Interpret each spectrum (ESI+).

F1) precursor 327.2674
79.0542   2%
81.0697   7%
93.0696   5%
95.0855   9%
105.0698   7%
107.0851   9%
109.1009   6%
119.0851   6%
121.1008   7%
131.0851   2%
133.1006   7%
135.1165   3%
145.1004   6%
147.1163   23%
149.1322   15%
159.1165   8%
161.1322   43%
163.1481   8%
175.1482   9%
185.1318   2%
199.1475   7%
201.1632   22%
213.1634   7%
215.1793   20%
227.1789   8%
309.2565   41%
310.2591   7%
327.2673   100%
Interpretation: Ion formula C23H35O+; adduct and structure open. Estimated probability 1.00. RT 5.2 min.
Peak formulas, by exact mass: 327.2673 C23H35O+ (precursor); 309.2565 C23H33+ (loss of H2O); 227.1789 C17H23+; 215.1793 C16H23+; 213.1634 C16H21+; 201.1632 C15H21+; 199.1475 C15H19+; 185.1318 C14H17+; 175.1482 C13H19+; 163.1481 C12H19+; 161.1322 C12H17+; 159.1165 C12H15+; 149.1322 C11H17+; 147.1163 C11H15+; 145.1004 C11H13+; 135.1165 C10H15+; 133.1006 C10H13+; 131.0851 C10H11+; 121.1008 C9H13+; 119.0851 C9H11+; 109.1009 C8H13+; 107.0851 C8H11+; 105.0698 C8H9+; 95.0855 C7H11+; 93.0696 C7H9+; 81.0697 C6H9+; 79.0542 C6H7+
Ranked candidates for C23H34O [M+H]+: C=C1C=CCC23CCC4C(CCC5CC(O)CCC54C)C2CCC13 0.07; C#CC(C)C1CCC2C3CC=C4CC(O)CCC4(C)C3CCC12C 0.06; CC1CC(O)CC2CCC3=C4CCC5CCCCC5C4=CCC3C12 0.03; something else 0.84

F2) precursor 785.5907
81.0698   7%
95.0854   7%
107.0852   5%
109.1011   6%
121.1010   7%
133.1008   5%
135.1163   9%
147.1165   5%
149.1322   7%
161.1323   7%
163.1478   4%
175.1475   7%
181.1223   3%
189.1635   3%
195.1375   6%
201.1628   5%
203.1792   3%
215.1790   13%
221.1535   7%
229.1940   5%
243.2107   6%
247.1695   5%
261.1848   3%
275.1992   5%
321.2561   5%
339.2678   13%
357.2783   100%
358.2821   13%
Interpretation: Ion formula C48H81O8+; adduct and structure open. Class: Steroids and steroid derivatives. Estimated probability 1.00. RT 5.8 min.
Peak formulas, by exact mass: 357.2783 C24H37O2+; 339.2678 C24H35O+; 321.2561 C24H33+; 275.1992 C18H27O2+; 247.1695 C16H23O2+; 243.2107 C18H27+; 229.1940 C17H25+; 221.1535 C14H21O2+; 215.1790 C16H23+; 201.1628 C15H21+; 195.1375 C12H19O2+; 175.1475 C13H19+; 163.1478 C12H19+; 161.1323 C12H17+; 149.1322 C11H17+; 147.1165 C11H15+; 135.1163 C10H15+; 133.1008 C10H13+; 121.1010 C9H13+; 109.1011 C8H13+; 107.0852 C8H11+; 95.0854 C7H11+; 81.0698 C6H9+
Ranked candidates for C24H40O4 [2M+H]+: Deoxycholic acid, CC(CCC(=O)O)C1CCC2C3CCC4CC(O)CCC4(C)C3CC(O)C12C 0.30; ChenoDeoxyCholic acid, CC(CCC(=O)O)C1CCC2C3C(O)CC4CC(O)CCC4(C)C3CCC12C 0.13; Hyodeoxycholic acid, CC(CCC(=O)O)C1CCC2C3CC(O)C4CC(O)CCC4(C)C3CCC12C 0.05; CC(CCC(=O)O)C1CCC2C3CCC4CC(O)CCC4(C)C3C(O)CC12C 0.04; 1beta,3alpha-Dihydroxy-5beta-cholan-24-oic Acid, CC(CCC(=O)O)C1CCC2C3CCC4CC(O)CC(O)C4(C)C3CCC12C 0.03; something else 0.45

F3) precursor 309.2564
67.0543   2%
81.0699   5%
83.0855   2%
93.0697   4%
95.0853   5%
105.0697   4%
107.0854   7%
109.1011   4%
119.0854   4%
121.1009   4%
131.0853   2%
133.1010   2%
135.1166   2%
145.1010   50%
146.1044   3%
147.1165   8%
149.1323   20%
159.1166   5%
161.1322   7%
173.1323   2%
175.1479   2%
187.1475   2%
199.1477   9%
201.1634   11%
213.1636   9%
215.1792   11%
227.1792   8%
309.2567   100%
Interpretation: Ion formula C23H33+; adduct and structure open. Possibly formed in the source. Estimated probability 0.96. RT 5.4 min.
Peak formulas, by exact mass: 309.2567 C23H33+ (precursor); 227.1792 C17H23+ (loss of C6H10); 215.1792 C16H23+ (loss of C7H10); 213.1636 C16H21+ (loss of C7H12); 201.1634 C15H21+; 199.1477 C15H19+; 187.1475 C14H19+; 173.1323 C13H17+; 161.1322 C12H17+; 159.1166 C12H15+; 149.1323 C11H17+; 147.1165 C11H15+; 145.1010 C11H13+; 135.1166 C10H15+; 133.1010 C10H13+; 121.1009 C9H13+; 119.0854 C9H11+; 109.1011 C8H13+; 107.0854 C8H11+; 105.0697 C8H9+; 95.0853 C7H11+; 93.0697 C7H9+; 83.0855 C6H11+; 81.0699 C6H9+

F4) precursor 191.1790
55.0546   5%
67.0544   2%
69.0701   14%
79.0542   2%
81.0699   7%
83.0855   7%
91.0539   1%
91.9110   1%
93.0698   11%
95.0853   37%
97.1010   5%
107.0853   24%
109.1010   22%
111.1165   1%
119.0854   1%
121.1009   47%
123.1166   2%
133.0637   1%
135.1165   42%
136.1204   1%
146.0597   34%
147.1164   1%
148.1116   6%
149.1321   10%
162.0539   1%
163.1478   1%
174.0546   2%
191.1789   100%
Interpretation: Ion formula C14H23+; adduct and structure open. Estimated probability 1.00. RT 5.6 min.
Peak formulas, by exact mass: 191.1789 C14H23+ (precursor); 149.1321 C11H17+ (loss of C3H6); 135.1165 C10H15+ (loss of C4H8); 121.1009 C9H13+ (loss of C5H10); 109.1010 C8H13+ (loss of C6H10); 107.0853 C8H11+ (loss of C6H12); 97.1010 C7H13+ (loss of C7H10); 95.0853 C7H11+ (loss of C7H12); 93.0698 C7H9+ (loss of C7H14); 83.0855 C6H11+; 81.0699 C6H9+; 69.0701 C5H9+; 55.0546 C4H7+

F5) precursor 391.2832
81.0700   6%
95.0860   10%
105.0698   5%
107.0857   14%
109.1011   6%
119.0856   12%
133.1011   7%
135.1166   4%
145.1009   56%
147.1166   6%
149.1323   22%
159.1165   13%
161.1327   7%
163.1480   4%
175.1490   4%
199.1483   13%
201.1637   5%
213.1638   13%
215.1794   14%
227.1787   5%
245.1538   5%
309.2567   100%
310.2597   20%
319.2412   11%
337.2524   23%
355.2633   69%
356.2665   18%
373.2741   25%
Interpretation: C24H38O4, seen as [M+H]+. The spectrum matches 12-Ketolithocholic acid, CC(CCC(=O)O)C1CCC2C3CCC4CC(O)CCC4(C)C3CC(=O)C12C (MSI level 2). RT 5.4 min.
Peak formulas, by exact mass: 373.2741 C24H37O3+ (loss of H2O); 355.2633 C24H35O2+ (loss of 2 H2O); 337.2524 C24H33O+ (loss of 3 H2O); 319.2412 C24H31+ (loss of H8O4); 309.2567 C23H33+ (loss of CH6O4); 245.1538 C16H21O2+; 227.1787 C17H23+; 215.1794 C16H23+; 213.1638 C16H21+; 201.1637 C15H21+; 199.1483 C15H19+; 163.1480 C12H19+; 161.1327 C12H17+; 159.1165 C12H15+; 149.1323 C11H17+; 147.1166 C11H15+; 145.1009 C11H13+; 135.1166 C10H15+; 133.1011 C10H13+; 119.0856 C9H11+; 109.1011 C8H13+; 107.0857 C8H11+; 105.0698 C8H9+; 95.0860 C7H11+; 81.0700 C6H9+

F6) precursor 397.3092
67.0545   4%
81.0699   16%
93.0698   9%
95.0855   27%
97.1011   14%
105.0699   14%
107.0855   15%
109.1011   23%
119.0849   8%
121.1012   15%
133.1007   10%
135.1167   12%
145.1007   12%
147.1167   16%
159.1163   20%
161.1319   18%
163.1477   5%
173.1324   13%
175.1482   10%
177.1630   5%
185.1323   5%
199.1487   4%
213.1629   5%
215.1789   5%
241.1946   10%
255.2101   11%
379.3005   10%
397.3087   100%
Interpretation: Ion formula C27H41O2+; adduct and structure open. Class: Steroids and steroid derivatives. Estimated probability 1.00. RT 5.4 min.
Peak formulas, by exact mass: 397.3087 C27H41O2+ (precursor); 379.3005 C27H39O+ (loss of H2O); 255.2101 C19H27+; 241.1946 C18H25+; 215.1789 C16H23+; 213.1629 C16H21+; 199.1487 C15H19+; 185.1323 C14H17+; 177.1630 C13H21+; 175.1482 C13H19+; 173.1324 C13H17+; 163.1477 C12H19+; 161.1319 C12H17+; 159.1163 C12H15+; 147.1167 C11H15+; 145.1007 C11H13+; 135.1167 C10H15+; 133.1007 C10H13+; 121.1012 C9H13+; 119.0849 C9H11+; 109.1011 C8H13+; 107.0855 C8H11+; 105.0699 C8H9+; 97.1011 C7H13+; 95.0855 C7H11+; 93.0698 C7H9+; 81.0699 C6H9+; 67.0545 C5H7+
Ranked candidates: 3beta,7alpha-Dihydroxy-5-cholestenoate, CC(CCCC(C)C1CCC2C3C(O)C=C4CC(O)CCC4(C)C3CCC12C)C(=O)O as [M+H-2H2O]+ 0.22; CC(CCCC(C)C1CCC2C3C=CC4=CC(O)CCC4(C)C3CCC12C)C(=O)O as [M+H-H2O]+ 0.04; 3beta,4beta-dihydroxycholest-5-en-26-oate, CC(CCCC(C)C1CCC2C3CC=C4C(O)C(O)CCC4(C)C3CCC12C)C(=O)O as [M+H-2H2O]+ 0.04; something else 0.70

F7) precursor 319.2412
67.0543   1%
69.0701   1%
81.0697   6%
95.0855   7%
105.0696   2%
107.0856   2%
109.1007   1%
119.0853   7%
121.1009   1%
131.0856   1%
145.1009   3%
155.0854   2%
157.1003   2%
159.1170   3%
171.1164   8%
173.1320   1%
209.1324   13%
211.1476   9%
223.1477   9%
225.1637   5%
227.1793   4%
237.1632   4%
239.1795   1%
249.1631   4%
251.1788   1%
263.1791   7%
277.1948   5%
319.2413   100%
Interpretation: Ion formula C24H31+; adduct and structure open. Estimated probability 0.90. RT 5.4 min.
Peak formulas, by exact mass: 319.2413 C24H31+ (precursor); 277.1948 C21H25+ (loss of C3H6); 263.1791 C20H23+ (loss of C4H8); 251.1788 C19H23+ (loss of C5H8); 249.1631 C19H21+ (loss of C5H10); 239.1795 C18H23+ (loss of C6H8); 237.1632 C18H21+ (loss of C6H10); 227.1793 C17H23+ (loss of C7H8); 225.1637 C17H21+ (loss of C7H10); 223.1477 C17H19+ (loss of C7H12); 211.1476 C16H19+; 209.1324 C16H17+; 173.1320 C13H17+; 171.1164 C13H15+; 159.1170 C12H15+; 157.1003 C12H13+; 155.0854 C12H11+; 145.1009 C11H13+; 131.0856 C10H11+; 121.1009 C9H13+; 119.0853 C9H11+; 109.1007 C8H13+; 107.0856 C8H11+; 105.0696 C8H9+; 95.0855 C7H11+; 81.0697 C6H9+; 69.0701 C5H9+; 67.0543 C5H7+

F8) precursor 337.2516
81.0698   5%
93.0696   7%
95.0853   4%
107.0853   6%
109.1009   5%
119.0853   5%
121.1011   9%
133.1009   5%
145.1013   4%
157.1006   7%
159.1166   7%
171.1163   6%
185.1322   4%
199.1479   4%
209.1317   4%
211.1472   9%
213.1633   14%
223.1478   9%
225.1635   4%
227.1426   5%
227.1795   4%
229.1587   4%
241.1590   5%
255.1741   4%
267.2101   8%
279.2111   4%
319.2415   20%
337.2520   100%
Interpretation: Ion formula C24H33O+; adduct and structure open. Estimated probability 0.99. RT 5.8 min.
Peak formulas, by exact mass: 337.2520 C24H33O+ (precursor); 319.2415 C24H31+ (loss of H2O); 279.2111 C21H27+ (loss of C3H6O); 267.2101 C20H27+ (loss of C4H6O); 255.1741 C18H23O+ (loss of C6H10); 241.1590 C17H21O+ (loss of C7H12); 229.1587 C16H21O+; 227.1795 C17H23+; 227.1426 C16H19O+; 225.1635 C17H21+; 223.1478 C17H19+; 213.1633 C16H21+; 211.1472 C16H19+; 209.1317 C16H17+; 199.1479 C15H19+; 185.1322 C14H17+; 171.1163 C13H15+; 159.1166 C12H15+; 157.1006 C12H13+; 145.1013 C11H13+; 133.1009 C10H13+; 121.1011 C9H13+; 119.0853 C9H11+; 109.1009 C8H13+; 107.0853 C8H11+; 95.0853 C7H11+; 93.0696 C7H9+; 81.0698 C6H9+

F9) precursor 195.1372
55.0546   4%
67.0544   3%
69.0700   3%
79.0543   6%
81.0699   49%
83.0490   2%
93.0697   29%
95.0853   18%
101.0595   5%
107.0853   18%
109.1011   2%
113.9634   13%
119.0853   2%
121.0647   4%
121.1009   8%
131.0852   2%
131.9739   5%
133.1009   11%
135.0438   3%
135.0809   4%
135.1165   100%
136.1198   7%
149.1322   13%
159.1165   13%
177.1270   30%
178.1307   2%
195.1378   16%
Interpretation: Ion formula C12H19O2+; adduct and structure open. Estimated probability 1.00. RT 5.8 min.
Peak formulas, by exact mass: 195.1378 C12H19O2+ (precursor); 177.1270 C12H17O+ (loss of H2O); 159.1165 C12H15+ (loss of 2 H2O); 149.1322 C11H17+ (loss of CH2O2); 135.1165 C10H15+ (loss of C2H4O2); 133.1009 C10H13+ (loss of C2H6O2); 121.1009 C9H13+ (loss of C3H6O2); 107.0853 C8H11+ (loss of C4H8O2); 101.0595 C5H9O2+ (loss of C7H10); 95.0853 C7H11+; 93.0697 C7H9+; 81.0699 C6H9+; 79.0543 C6H7+

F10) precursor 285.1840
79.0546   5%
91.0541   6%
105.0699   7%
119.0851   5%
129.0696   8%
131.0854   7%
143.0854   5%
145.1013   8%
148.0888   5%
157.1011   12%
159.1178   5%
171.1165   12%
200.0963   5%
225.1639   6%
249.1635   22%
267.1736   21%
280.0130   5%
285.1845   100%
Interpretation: Ion formula C19H25O2+; adduct and structure open. Estimated probability 0.99. RT 6.0 min.
Peak formulas, by exact mass: 285.1845 C19H25O2+ (precursor); 267.1736 C19H23O+ (loss of H2O); 249.1635 C19H21+ (loss of 2 H2O); 225.1639 C17H21+ (loss of C2H4O2); 171.1165 C13H15+; 157.1011 C12H13+; 148.0888 C10H12O+•; 145.1013 C11H13+; 143.0854 C11H11+; 131.0854 C10H11+; 129.0696 C10H9+; 119.0851 C9H11+; 105.0699 C8H9+; 91.0541 C7H7+; 79.0546 C6H7+
Ranked candidates: Monacolin J, CC1C=C2C=CC(C)C(CCC3CC(O)CC(=O)O3)C2C(O)C1 as [M+H-2H2O]+ 0.06; CC12CCC3C(=CC=C4CC(O)CC(O)C43C)C1CCC2=O as [M+H-H2O]+ 0.05; acalycixeniolide C, C=C=CCC=C1C(=O)OCC2C(=C)CCC=C(C)CCC12 as [M+H]+ 0.04; CC1C=CC2=CC(O)CCC2C1CCCC1CC(O)CC(=O)O1 as [M+H-2H2O]+ 0.04; something else 0.81

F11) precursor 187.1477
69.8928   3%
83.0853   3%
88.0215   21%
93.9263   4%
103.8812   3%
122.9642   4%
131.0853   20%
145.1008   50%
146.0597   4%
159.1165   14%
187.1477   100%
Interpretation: Ion formula C14H19+; adduct and structure open. Estimated probability 1.00. RT 5.4 min.
Peak formulas, by exact mass: 187.1477 C14H19+ (precursor); 159.1165 C12H15+ (loss of C2H4); 145.1008 C11H13+ (loss of C3H6); 131.0853 C10H11+ (loss of C4H8); 83.0853 C6H11+

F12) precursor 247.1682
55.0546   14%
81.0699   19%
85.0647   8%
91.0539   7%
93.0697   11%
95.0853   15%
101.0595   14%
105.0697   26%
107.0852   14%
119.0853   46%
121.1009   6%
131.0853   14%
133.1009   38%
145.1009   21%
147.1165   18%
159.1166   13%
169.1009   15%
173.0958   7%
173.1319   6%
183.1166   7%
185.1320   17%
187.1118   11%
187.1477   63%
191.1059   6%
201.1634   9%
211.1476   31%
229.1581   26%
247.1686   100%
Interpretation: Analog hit: 7-methylidene-10-oxo-4-propan-2-ylundec-5-enoic acid | C=C(C=CC(CCC(=O)O)C(C)C)CCC(C)=O | [M+H-H2O]+ | delta +12.0000 | +C. Ion formula C16H23O2+. The link is tentative. RT 5.8 min.
Peak formulas, by exact mass: 247.1686 C16H23O2+ (precursor); 229.1581 C16H21O+ (loss of H2O); 211.1476 C16H19+ (loss of 2 H2O); 191.1059 C12H15O2+ (loss of C4H8); 187.1477 C14H19+ (loss of C2H4O2); 187.1118 C13H15O+ (loss of C3H8O); 185.1320 C14H17+ (loss of C2H6O2); 173.1319 C13H17+ (loss of C3H6O2); 173.0958 C12H13O+ (loss of C4H10O); 169.1009 C13H13+ (loss of C3H10O2); 159.1166 C12H15+ (loss of C4H8O2); 147.1165 C11H15+; 145.1009 C11H13+; 133.1009 C10H13+; 131.0853 C10H11+; 121.1009 C9H13+; 119.0853 C9H11+; 107.0852 C8H11+; 105.0697 C8H9+; 101.0595 C5H9O2+; 95.0853 C7H11+; 93.0697 C7H9+; 91.0539 C7H7+; 85.0647 C5H9O+; 81.0699 C6H9+; 55.0546 C4H7+

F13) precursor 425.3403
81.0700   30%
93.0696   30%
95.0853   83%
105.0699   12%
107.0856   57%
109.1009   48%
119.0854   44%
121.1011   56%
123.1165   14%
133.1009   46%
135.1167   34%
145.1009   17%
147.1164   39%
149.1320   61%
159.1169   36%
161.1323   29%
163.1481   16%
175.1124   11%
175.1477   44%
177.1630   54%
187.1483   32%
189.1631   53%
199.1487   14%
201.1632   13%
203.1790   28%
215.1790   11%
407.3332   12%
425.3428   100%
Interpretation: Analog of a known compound (CC(=CCCC(C)C1CCC2(C)C3=CCC4C(C)(C)C(=O)CCC4(C)C3CCC12C)C(=O)O); mass difference -30.0106, -CH2O. Ion C29H45O2+, neutral C29H44O2. The link is tentative. RT 5.7 min.
Peak formulas, by exact mass: 425.3428 C29H45O2+ (precursor); 215.1790 C16H23+; 203.1790 C15H23+; 201.1632 C15H21+; 199.1487 C15H19+; 189.1631 C14H21+; 187.1483 C14H19+; 177.1630 C13H21+; 175.1477 C13H19+; 163.1481 C12H19+; 161.1323 C12H17+; 159.1169 C12H15+; 149.1320 C11H17+; 147.1164 C11H15+; 145.1009 C11H13+; 135.1167 C10H15+; 133.1009 C10H13+; 123.1165 C9H15+; 121.1011 C9H13+; 119.0854 C9H11+; 109.1009 C8H13+; 107.0856 C8H11+; 105.0699 C8H9+; 95.0853 C7H11+; 93.0696 C7H9+; 81.0700 C6H9+

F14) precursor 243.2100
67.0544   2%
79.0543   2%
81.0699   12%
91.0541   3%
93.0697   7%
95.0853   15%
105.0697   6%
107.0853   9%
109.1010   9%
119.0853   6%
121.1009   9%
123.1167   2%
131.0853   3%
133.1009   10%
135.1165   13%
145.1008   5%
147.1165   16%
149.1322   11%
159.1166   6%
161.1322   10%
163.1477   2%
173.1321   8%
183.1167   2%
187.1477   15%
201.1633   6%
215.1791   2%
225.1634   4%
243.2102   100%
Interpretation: Ion formula C18H27+; adduct and structure open. Estimated probability 1.00. RT 5.7 min.
Peak formulas, by exact mass: 243.2102 C18H27+ (precursor); 215.1791 C16H23+ (loss of C2H4); 201.1633 C15H21+ (loss of C3H6); 187.1477 C14H19+ (loss of C4H8); 173.1321 C13H17+ (loss of C5H10); 163.1477 C12H19+ (loss of C6H8); 161.1322 C12H17+ (loss of C6H10); 159.1166 C12H15+ (loss of C6H12); 149.1322 C11H17+ (loss of C7H10); 147.1165 C11H15+ (loss of C7H12); 145.1008 C11H13+ (loss of C7H14); 135.1165 C10H15+; 133.1009 C10H13+; 131.0853 C10H11+; 123.1167 C9H15+; 121.1009 C9H13+; 119.0853 C9H11+; 109.1010 C8H13+; 107.0853 C8H11+; 105.0697 C8H9+; 95.0853 C7H11+; 93.0697 C7H9+; 91.0541 C7H7+; 81.0699 C6H9+; 79.0543 C6H7+; 67.0544 C5H7+

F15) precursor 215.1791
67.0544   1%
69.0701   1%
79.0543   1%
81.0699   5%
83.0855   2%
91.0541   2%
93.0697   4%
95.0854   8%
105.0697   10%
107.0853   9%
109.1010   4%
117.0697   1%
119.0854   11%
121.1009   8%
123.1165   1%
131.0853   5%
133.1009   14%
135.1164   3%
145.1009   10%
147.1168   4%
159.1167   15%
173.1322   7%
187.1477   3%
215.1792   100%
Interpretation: Ion formula C16H23+; adduct and structure open. Estimated probability 1.00. RT 5.7 min.
Peak formulas, by exact mass: 215.1792 C16H23+ (precursor); 187.1477 C14H19+ (loss of C2H4); 173.1322 C13H17+ (loss of C3H6); 159.1167 C12H15+ (loss of C4H8); 147.1168 C11H15+ (loss of C5H8); 145.1009 C11H13+ (loss of C5H10); 135.1164 C10H15+ (loss of C6H8); 133.1009 C10H13+ (loss of C6H10); 131.0853 C10H11+ (loss of C6H12); 123.1165 C9H15+ (loss of C7H8); 121.1009 C9H13+ (loss of C7H10); 119.0854 C9H11+ (loss of C7H12); 117.0697 C9H9+ (loss of C7H14); 109.1010 C8H13+; 107.0853 C8H11+; 105.0697 C8H9+; 95.0854 C7H11+; 93.0697 C7H9+; 91.0541 C7H7+; 83.0855 C6H11+; 81.0699 C6H9+; 79.0543 C6H7+; 69.0701 C5H9+; 67.0544 C5H7+

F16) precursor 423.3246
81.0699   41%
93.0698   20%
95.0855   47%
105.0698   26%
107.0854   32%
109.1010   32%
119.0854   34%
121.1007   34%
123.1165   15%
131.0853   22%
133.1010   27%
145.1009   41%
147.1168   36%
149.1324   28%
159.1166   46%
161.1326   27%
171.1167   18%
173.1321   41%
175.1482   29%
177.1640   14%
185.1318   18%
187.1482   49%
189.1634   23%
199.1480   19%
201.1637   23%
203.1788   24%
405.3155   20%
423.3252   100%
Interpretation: Ion formula C29H43O2+; adduct and structure open. Estimated probability 1.00. RT 5.4 min.
Peak formulas, by exact mass: 423.3252 C29H43O2+ (precursor); 405.3155 C29H41O+ (loss of H2O); 203.1788 C15H23+; 201.1637 C15H21+; 199.1480 C15H19+; 189.1634 C14H21+; 187.1482 C14H19+; 185.1318 C14H17+; 177.1640 C13H21+; 175.1482 C13H19+; 173.1321 C13H17+; 171.1167 C13H15+; 161.1326 C12H17+; 159.1166 C12H15+; 149.1324 C11H17+; 147.1168 C11H15+; 145.1009 C11H13+; 133.1010 C10H13+; 131.0853 C10H11+; 123.1165 C9H15+; 121.1007 C9H13+; 119.0854 C9H11+; 109.1010 C8H13+; 107.0854 C8H11+; 105.0698 C8H9+; 95.0855 C7H11+; 93.0698 C7H9+; 81.0699 C6H9+

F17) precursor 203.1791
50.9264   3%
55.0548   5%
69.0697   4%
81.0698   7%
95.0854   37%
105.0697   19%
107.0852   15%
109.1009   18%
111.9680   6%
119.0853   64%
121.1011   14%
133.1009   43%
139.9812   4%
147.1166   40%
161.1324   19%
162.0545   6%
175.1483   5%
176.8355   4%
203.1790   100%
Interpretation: Ion formula C15H23+; adduct and structure open. Estimated probability 1.00. RT 5.6 min.
Peak formulas, by exact mass: 203.1790 C15H23+ (precursor); 175.1483 C13H19+ (loss of C2H4); 161.1324 C12H17+ (loss of C3H6); 147.1166 C11H15+ (loss of C4H8); 133.1009 C10H13+ (loss of C5H10); 121.1011 C9H13+ (loss of C6H10); 119.0853 C9H11+ (loss of C6H12); 109.1009 C8H13+ (loss of C7H10); 107.0852 C8H11+ (loss of C7H12); 105.0697 C8H9+ (loss of C7H14); 95.0854 C7H11+; 81.0698 C6H9+; 69.0697 C5H9+; 55.0548 C4H7+

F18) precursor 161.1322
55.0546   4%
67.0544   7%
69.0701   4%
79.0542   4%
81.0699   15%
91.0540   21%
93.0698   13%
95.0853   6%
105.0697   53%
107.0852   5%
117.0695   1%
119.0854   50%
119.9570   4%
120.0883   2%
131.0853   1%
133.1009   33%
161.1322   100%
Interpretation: Ion formula C12H17+; adduct and structure open. Estimated probability 0.99. RT 5.2 min.
Peak formulas, by exact mass: 161.1322 C12H17+ (precursor); 133.1009 C10H13+ (loss of C2H4); 119.0854 C9H11+ (loss of C3H6); 107.0852 C8H11+ (loss of C4H6); 105.0697 C8H9+ (loss of C4H8); 95.0853 C7H11+ (loss of C5H6); 93.0698 C7H9+ (loss of C5H8); 91.0540 C7H7+ (loss of C5H10); 81.0699 C6H9+ (loss of C6H8); 79.0542 C6H7+ (loss of C6H10); 69.0701 C5H9+ (loss of C7H8); 67.0544 C5H7+ (loss of C7H10); 55.0546 C4H7+

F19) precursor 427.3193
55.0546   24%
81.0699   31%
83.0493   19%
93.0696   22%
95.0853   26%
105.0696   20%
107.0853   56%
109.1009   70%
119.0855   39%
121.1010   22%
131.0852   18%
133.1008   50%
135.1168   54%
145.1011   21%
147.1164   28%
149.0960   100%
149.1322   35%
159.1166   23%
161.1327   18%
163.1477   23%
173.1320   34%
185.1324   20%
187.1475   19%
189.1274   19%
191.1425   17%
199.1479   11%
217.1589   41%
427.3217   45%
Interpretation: Ion formula C28H43O3+; adduct and structure open. Estimated probability 1.00. RT 5.3 min.
Peak formulas, by exact mass: 427.3217 C28H43O3+ (precursor); 217.1589 C15H21O+; 199.1479 C15H19+; 191.1425 C13H19O+; 189.1274 C13H17O+; 187.1475 C14H19+; 185.1324 C14H17+; 173.1320 C13H17+; 163.1477 C12H19+; 161.1327 C12H17+; 159.1166 C12H15+; 149.1322 C11H17+; 149.0960 C10H13O+; 147.1164 C11H15+; 145.1011 C11H13+; 135.1168 C10H15+; 133.1008 C10H13+; 131.0852 C10H11+; 121.1010 C9H13+; 119.0855 C9H11+; 109.1009 C8H13+; 107.0853 C8H11+; 105.0696 C8H9+; 95.0853 C7H11+; 93.0696 C7H9+; 83.0493 C5H7O+; 81.0699 C6H9+; 55.0546 C4H7+

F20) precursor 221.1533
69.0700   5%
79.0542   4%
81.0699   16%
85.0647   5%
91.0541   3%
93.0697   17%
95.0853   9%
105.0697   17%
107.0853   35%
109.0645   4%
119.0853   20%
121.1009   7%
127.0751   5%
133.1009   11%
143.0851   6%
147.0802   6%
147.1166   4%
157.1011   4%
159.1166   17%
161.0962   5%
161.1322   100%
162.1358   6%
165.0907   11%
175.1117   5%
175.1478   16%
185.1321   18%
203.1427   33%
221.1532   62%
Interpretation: Ion formula C14H21O2+; adduct and structure open. Estimated probability 1.00. RT 5.7 min.
Peak formulas, by exact mass: 221.1532 C14H21O2+ (precursor); 203.1427 C14H19O+ (loss of H2O); 185.1321 C14H17+ (loss of 2 H2O); 175.1478 C13H19+ (loss of CH2O2); 175.1117 C12H15O+ (loss of C2H6O); 165.0907 C10H13O2+ (loss of C4H8); 161.1322 C12H17+ (loss of C2H4O2); 161.0962 C11H13O+ (loss of C3H8O); 159.1166 C12H15+ (loss of C2H6O2); 147.1166 C11H15+ (loss of C3H6O2); 147.0802 C10H11O+ (loss of C4H10O); 143.0851 C11H11+ (loss of C3H10O2); 133.1009 C10H13+ (loss of C4H8O2); 127.0751 C7H11O2+ (loss of C7H10); 121.1009 C9H13+; 119.0853 C9H11+; 109.0645 C7H9O+; 107.0853 C8H11+; 105.0697 C8H9+; 95.0853 C7H11+; 93.0697 C7H9+; 85.0647 C5H9O+; 81.0699 C6H9+; 79.0542 C6H7+; 69.0700 C5H9+

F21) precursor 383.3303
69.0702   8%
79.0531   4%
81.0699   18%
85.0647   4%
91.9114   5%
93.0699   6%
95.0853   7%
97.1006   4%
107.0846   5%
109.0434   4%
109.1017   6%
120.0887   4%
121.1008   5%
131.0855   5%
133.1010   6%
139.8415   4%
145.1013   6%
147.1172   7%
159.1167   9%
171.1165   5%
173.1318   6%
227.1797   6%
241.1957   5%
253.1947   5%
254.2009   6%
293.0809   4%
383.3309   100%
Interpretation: Ion formula C27H43O+; adduct and structure open. Estimated probability 1.00. RT 6.0 min.
Peak formulas, by exact mass: 383.3309 C27H43O+ (precursor); 253.1947 C19H25+; 241.1957 C18H25+; 227.1797 C17H23+; 173.1318 C13H17+; 171.1165 C13H15+; 159.1167 C12H15+; 147.1172 C11H15+; 145.1013 C11H13+; 133.1010 C10H13+; 131.0855 C10H11+; 121.1008 C9H13+; 109.1017 C8H13+; 107.0846 C8H11+; 97.1006 C7H13+; 95.0853 C7H11+; 93.0699 C7H9+; 85.0647 C5H9O+; 81.0699 C6H9+; 69.0702 C5H9+
Ranked candidates for C27H46O3 [M+H-2H2O]+: cholest-5-ene-3beta,7alpha,26-triol, CC(CO)CCCC(C)C1CCC2C3C(O)C=C4CC(O)CCC4(C)C3CCC12C 0.30; 16alpha,27-dihydroxycholesterol, CC(CO)CCCC(C)C1C(O)CC2C3CC=C4CC(O)CCC4(C)C3CCC21C 0.07; CC(CO)CCCC(C)C1CC(O)C2=C3CCC4CC(O)CCC4(C)C3CCC21C 0.04; something else 0.59

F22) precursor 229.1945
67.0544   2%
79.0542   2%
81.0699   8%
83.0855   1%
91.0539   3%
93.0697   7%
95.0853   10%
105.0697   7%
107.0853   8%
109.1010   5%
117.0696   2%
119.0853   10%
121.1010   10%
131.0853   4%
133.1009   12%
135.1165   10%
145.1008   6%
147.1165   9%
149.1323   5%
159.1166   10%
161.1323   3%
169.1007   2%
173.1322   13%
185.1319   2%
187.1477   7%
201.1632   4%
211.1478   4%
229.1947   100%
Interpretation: Ion formula C17H25+; adduct and structure open. Estimated probability 0.99. RT 5.7 min.
Peak formulas, by exact mass: 229.1947 C17H25+ (precursor); 201.1632 C15H21+ (loss of C2H4); 187.1477 C14H19+ (loss of C3H6); 185.1319 C14H17+ (loss of C3H8); 173.1322 C13H17+ (loss of C4H8); 161.1323 C12H17+ (loss of C5H8); 159.1166 C12H15+ (loss of C5H10); 149.1323 C11H17+ (loss of C6H8); 147.1165 C11H15+ (loss of C6H10); 145.1008 C11H13+ (loss of C6H12); 135.1165 C10H15+ (loss of C7H10); 133.1009 C10H13+ (loss of C7H12); 131.0853 C10H11+ (loss of C7H14); 121.1010 C9H13+; 119.0853 C9H11+; 117.0696 C9H9+; 109.1010 C8H13+; 107.0853 C8H11+; 105.0697 C8H9+; 95.0853 C7H11+; 93.0697 C7H9+; 91.0539 C7H7+; 83.0855 C6H11+; 81.0699 C6H9+; 79.0542 C6H7+; 67.0544 C5H7+

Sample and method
Source: Rattus
Acquired on: Q Exactive
Preparation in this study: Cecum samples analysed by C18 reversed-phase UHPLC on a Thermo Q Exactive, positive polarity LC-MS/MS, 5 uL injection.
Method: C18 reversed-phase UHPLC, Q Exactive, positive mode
Material: cecum
Dataset: SEED - Rat Cecum
Tags: SEED, CMI, rat, cecum
